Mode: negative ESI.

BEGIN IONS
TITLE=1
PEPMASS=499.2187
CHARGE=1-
57.0345 4 C3H5O-
58.0574 2
59.0138 100 C2H3O2-
71.0138 19 C3H3O2-
72.9936 2
73.0293 17 C3H5O2-
83.0503 14 C5H7O-
85.0295 22 C4H5O2-
87.0087 4 C3H3O3-
89.0242 13 C3H5O3-
96.9600 6
101.0242 12 C4H5O3-
111.0086 13 C5H3O3-
113.0243 4
119.0346 4
161.0453 4 C6H9O5-
162.1428 3
177.0925 6 C11H13O2-
205.1230 6 C13H17O2-
207.1389 10 C13H19O2-
215.1444 3
217.1231 12 C14H17O2-
235.1340 34 C14H19O3-
295.0604 4
365.0067 3
411.2035 5 C21H31O8-
443.3852 3
455.1863 5
484.5506 4
END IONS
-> Tentative composition C24H35O11-. CE 27.5.

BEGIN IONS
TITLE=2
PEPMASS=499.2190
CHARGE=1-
59.0138 66 C2H3O2-
66.9369 5
71.0135 9 C3H3O2-
85.0293 7 C4H5O2-
101.0244 12 C4H5O3-
110.9591 5
112.9289 5
113.0243 11 C5H5O3-
153.9587 6
200.0042 6
235.1708 10 C15H23O2-
247.1448 20
251.1649 6 C15H23O3-
455.2287 100 C23H35O9-
459.2766 5
END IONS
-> Ion C24H35O11-, likely [M-H]- of C24H36O11; structure open. CE 27.5.

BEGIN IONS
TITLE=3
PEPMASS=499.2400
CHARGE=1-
59.0138 26 C2H3O2-
67.0944 1
71.0137 34 C3H3O2-
73.0294 18 C3H5O2-
83.0137 6 C4H3O2-
85.0294 17 C4H5O2-
89.0244 11 C3H5O3-
95.0137 1
99.0088 6 C4H3O3-
101.0243 51 C4H5O3-
113.0243 23 C5H5O3-
119.0343 2
143.0346 2
159.0299 5 C6H7O5-
161.0457 14 C6H9O5-
164.0716 8
189.8383 1
206.0822 6
307.1769 30 C14H27O7-
439.2185 100 C19H35O11-
END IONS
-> Ion C21H39O13-, likely [M+CH3COO]- of C19H36O11; structure open. Likely class: Fatty Acyls. CE 27.5.

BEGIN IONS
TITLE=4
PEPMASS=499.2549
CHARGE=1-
59.0138 100 C2H3O2-
71.0137 1
73.0294 1
85.0293 3
101.0243 2
129.0195 2
430.8032 1
439.2304 1
END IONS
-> Formula C25H40O10 ([M-H]-), rings plus double bonds: 6. No structure assigned. CE 27.5.

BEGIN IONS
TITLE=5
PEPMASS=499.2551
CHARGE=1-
59.0138 100 C2H3O2-
71.0139 1
75.0087 1
85.0293 6 C4H5O2-
205.0359 1
455.2274 3
499.2538 3 C25H39O10- precursor
END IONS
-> Best formula C25H40O10 as [M-H]-; not identified further. CE 27.5.

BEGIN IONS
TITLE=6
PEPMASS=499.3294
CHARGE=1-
112.9780 1
133.0534 14 C8H7NO-•
134.0612 43 C8H8NO-
139.0881 5 C7H11N2O-
153.0672 2 C7H9N2O2-
157.1344 6 C8H17N2O-
160.0398 5 C9H6NO2-
206.1191 1 C12H16NO2-
207.1278 2
223.1448 8 C12H19N2O2-
245.1292 5 C14H17N2O2-
247.1451 100 C14H19N2O2-
273.1258 2 C15H17N2O3-
342.1464 19 C18H20N3O4-
358.2136 7 C20H28N3O3-
385.2001 9
499.3295 99 C28H43N4O4- precursor
END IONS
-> C28H44N4O4, [M-H]-: Adouetine X or an isomer (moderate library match). C(C(C)C)C(C(=O)NC1C(=O)NC(C(C)CC)C(=O)NC=Cc2ccc(cc2)OC1C(C)C)N(C)C. (Organic acids and derivatives > Carboxylic acids and derivatives). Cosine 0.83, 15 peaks. CE 27.5.

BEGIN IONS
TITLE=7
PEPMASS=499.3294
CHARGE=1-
59.0139 5
133.0531 14 C6H5N4-
134.0611 44 C8H8NO-
139.0878 6 C7H11N2O-
153.0669 2 C7H9N2O2-
157.1346 5 C8H17N2O-
160.0406 3 C9H6NO2-
179.1550 1 C11H19N2-
181.0983 2 C9H13N2O2-
206.1193 1 C12H16NO2-
223.1450 10 C12H19N2O2-
225.1951 1
245.1292 3 C14H17N2O2-
247.1452 100 C14H19N2O2-
273.1263 2
341.1879 2 C20H25N2O3-
342.1455 22 C18H20N3O4-
342.8748 1
358.2153 13
385.2030 11
499.3314 96 C28H43N4O4- precursor
END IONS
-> C28H44N4O4, [M-H]-: Adouetine X or an isomer (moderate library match). CCC(C)C1NC(=O)C(NC(=O)C(CC(C)C)N(C)C)C(C(C)C)Oc2ccc(cc2)C=CNC1=O. Compound class: Organic acids and derivatives / Carboxylic acids and derivatives. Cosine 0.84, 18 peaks. CE 27.5.

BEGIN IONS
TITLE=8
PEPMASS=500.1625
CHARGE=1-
59.0137 5 C2H3O2-
71.0137 2
82.0299 4
86.0610 12 C4H8NO-
87.0086 14 C3H3O3-
89.0242 1
101.0240 1
111.0450 1
112.0403 38 C5H6NO2-
114.0559 12 C5H8NO2-
126.0198 9 C5H4NO3-
158.0458 100 C6H8NO4-
158.0816 10 C7H12NO3-
243.0516 4 C10H11O7-
289.1717 1
341.1094 1
342.1104 1
END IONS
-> Tentative composition C18H30NO15-. CE 27.5.

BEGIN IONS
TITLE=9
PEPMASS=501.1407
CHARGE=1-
59.0138 100 C2H3O2-
71.0135 5 C3H3O2-
88.8977 5
128.0336 5
133.0292 49 C8H5O2-
134.0374 26 C8H6O2-•
135.0448 11 C8H7O2-
177.0172 8
178.0279 40 C9H6O4-•
179.0350 13 C9H7O4-
193.0504 33 C10H9O4-
210.1914 5
215.1744 7
278.8758 5
339.0877 87 C19H15O6-
475.6740 5
END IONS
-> Tentative composition C25H25O11-. CE 27.5.

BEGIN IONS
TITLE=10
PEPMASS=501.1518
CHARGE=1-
58.0297 14 C2H4NO-
70.0298 9 C3H4NO-
72.8773 1
91.0553 13 C7H7-
147.0451 23 C9H7O2-
149.9176 1
164.0717 92 C9H10NO2-
201.0892 1
206.0823 100 C11H12NO3-
250.0740 1
258.1534 1
265.7106 2
310.9402 1
422.6831 1
455.2105 1
END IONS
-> Composition C24H25N2O10-; not identified further. CE 27.5.
Ranked candidates for C12H13NO5 [2M-H]-: n-carboxyacetyl-d-phenylalanine, O=C(O)CC(=O)NC(Cc1ccccc1)C(=O)O 30%; 2-acetamido-2-benzylpropanedioic acid, CC(=O)NC(Cc1ccccc1)(C(=O)O)C(=O)O 4%; none of these 66%

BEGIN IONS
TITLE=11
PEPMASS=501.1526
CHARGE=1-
58.0297 14 C2H4NO-
59.0137 6 C2H3O2-
65.9000 1
70.0296 8 C3H4NO-
71.0135 6 C3H3O2-
85.0292 1
91.0551 9 C7H7-
101.0242 2
105.8656 1
121.0657 3
147.0451 18 C9H7O2-
164.0717 90 C9H10NO2-
165.0555 13 C9H9O3-
206.0821 100 C11H12NO3-
250.0715 3
312.1235 1
327.1091 7 C15H19O8-
352.8285 1
441.2239 6
496.5555 1
END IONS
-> Composition C24H25N2O10-; not identified further. CE 27.5.
Ranked candidates for C12H13NO5 [2M-H]-: n-carboxyacetyl-d-phenylalanine, O=C(O)CC(=O)NC(Cc1ccccc1)C(=O)O 30%; 2-acetamido-2-benzylpropanedioic acid, CC(=O)NC(Cc1ccccc1)(C(=O)O)C(=O)O 4%; none of these 66%

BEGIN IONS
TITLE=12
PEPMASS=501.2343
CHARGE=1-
59.0138 100 C2H3O2-
71.0136 20 C3H3O2-
73.0294 10 C3H5O2-
83.0138 2 C4H3O2-
85.0294 14 C4H5O2-
89.0242 4 C3H5O3-
101.0245 18 C4H5O3-
111.0086 4
113.0241 10 C5H5O3-
270.2537 3
359.0685 2
415.2328 17
441.2509 5
457.2444 98 C23H37O9-
465.5009 2
END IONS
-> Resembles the [M-H]- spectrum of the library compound (C=C1C(OC2OC(CO)C(O)C(O)C2O)CC2C(C)(C)C(O)CCC2(C)C1CCC(C)=CCOC(=O)CC(=O)O, m/z 569.2967); the precursor differs by -C5H8. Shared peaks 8, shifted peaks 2. Likely C24H38O11, observed as [M-H]-. Reads as a prenyl unit removed. The formula is firmer than the structure. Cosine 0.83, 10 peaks. CE 27.5.

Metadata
Source given for the study: Selaginella moellendorffii
Acquired on: Q Exactive
Data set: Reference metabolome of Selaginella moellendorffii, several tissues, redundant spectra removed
